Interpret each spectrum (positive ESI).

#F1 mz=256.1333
132.9583 [4] 137.0962 [4] [C9H13O+] 144.0809 [4] [C10H10N+] 146.0602 [26] [C9H8NO+] 179.1068 [3] [C11H15O2+ (C5H3N lost)] 191.9717 [27] 209.9824 [4] 214.1228 [60] [C14H16NO+ (C2H2O lost)]
215.1263 [4] 256.1335 [100] [C16H18NO2+ (precursor)]
-> The ion is C16H18NO2+. Confidence 1.00. tR 246 s.

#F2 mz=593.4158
201.1234 [12] [C9H17N2O3+] 457.3793 [100] [C29H49N2O2+] 458.3827 [16] 475.3902 [51] [C29H51N2O3+] 476.3928 [12] 539.3847 [79] [C33H51N2O4+ (3 H2O lost)] 540.3880 [18] 557.3957 [79] [C33H53N2O5+ (2 H2O lost)]
558.3991 [23] 575.4064 [25] [C33H55N2O6+ (H2O lost)]
-> Likely formula C33H56N2O7 ([M+H]+, ion C33H57N2O7+). Confidence 0.86. tR 322 s.

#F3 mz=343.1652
198.1278 [6] [C14H16N+] 227.1545 [54] [C15H19N2+] 228.1582 [5] 252.1384 [6] [C17H18NO+ (C2H5NO3 lost)] 256.1335 [4] [C16H18NO2+ (C3H5NO2 lost)] 270.1491 [100] [C17H20NO2+ (C2H3NO2 lost)] 271.1525 [12] 308.1284 [5] [C19H18NO3+ (H2O + NH3 lost)]
326.1389 [3]
-> Likely formula C19H22N2O4 ([M+H]+, ion C19H23N2O4+). Likely class: Harmala alkaloids. Confidence 0.99. tR 281 s.

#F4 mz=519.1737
344.1256 [2] 388.1152 [3] [C21H19NNaO5+] 405.1423 [43] [C21H22N2NaO5+] 406.1454 [6] 519.1741 [100] [C26H28N2NaO8+ (precursor)]
-> Likely formula C26H28N2O8 ([M+Na]+, ion C26H28N2NaO8+). Confidence 0.97. tR 269 s.

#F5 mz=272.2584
101.0597 [6] [C5H9O2+] 139.1118 [5] [C9H15O+] 167.1068 [7] 169.0862 [15] 209.1172 [5] 244.2639 [59] [C15H34NO+ (CO lost)] 245.2674 [6] 254.2482 [33] [C16H32NO+ (H2O lost)]
255.1230 [6] 272.2586 [100] [C16H34NO2+ (precursor)]
-> The ion is C16H34NO2+. Confidence 0.97. tR 453 s.

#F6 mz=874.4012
180.1021 [100] [C10H14NO2+] 181.1057 [4] 199.1119 [15] [C14H15O+] 208.0971 [5] [C11H14NO3+] 306.1452 [11] [C15H20N3O4+] 334.1804 [6] [C22H24NO2+] 362.1755 [8] 513.2349 [12]
-> Likely formula C49H55N5O10 ([M+H]+, ion C49H56N5O10+). Likely class: Carboxylic acids and derivatives. Confidence 0.94. tR 412 s.

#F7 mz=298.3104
109.1015 [3] [C8H13+] 111.0806 [4] [C7H11O+] 113.0598 [8] 123.0806 [9] 137.0963 [3] 139.1121 [4] [C9H15O+] 256.2638 [30] [C16H34NO+ (C3H6 lost)] 257.2669 [12]
273.9225 [3] 298.3109 [100] [C19H40NO+ (precursor)]
-> The ion is C19H40NO+. Confidence 0.95. tR 513 s.
Ranked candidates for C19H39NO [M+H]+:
- 14% Hexadecanoic acid propylamide, CCCCCCCCCCCCCCCC(=O)NCCC
- 5% Palmitoylisopropylamide, CCCCCCCCCCCCCCCC(=O)NC(C)C
- 81% other

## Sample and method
Organism: Streptomyces sp. OK228
Instrument: Q Exactive
Extract: methanol-water (1:1)
Medium: R2A
Method: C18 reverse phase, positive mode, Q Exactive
Material: culture supernatant
Strain: Streptomyces sp. OK228
Title: Populus trees 153 microbial isolates
